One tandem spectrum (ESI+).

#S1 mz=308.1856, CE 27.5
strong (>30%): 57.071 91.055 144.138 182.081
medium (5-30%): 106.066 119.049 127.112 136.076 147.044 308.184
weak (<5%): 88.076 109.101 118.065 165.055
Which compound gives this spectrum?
C17H26NO4+; most likely C17H25NO4 as [M+H]+. No structure assigned.
Chance of each structure for C17H25NO4 [M+H]+: CCCCCCCC(=O)NC(c1ccccc1)C(O)C(=O)O (in silico) 0.24 | not listed 0.76
Assigned peaks: 308.184 C17H26NO4+ (precursor) | 182.081 C9H12NO3+ | 147.044 C9H7O2+ | 144.138 C8H18NO+ | 136.076 C8H10NO+ | 127.112 C8H15O+ | 119.049 C8H7O+ | 106.066 C7H8N+ | 91.055 C7H7+ | 57.071 C4H9+

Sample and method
Source given for the study: Taxus wallichiana var. chinensis
Instrument: Q Exactive
Dataset: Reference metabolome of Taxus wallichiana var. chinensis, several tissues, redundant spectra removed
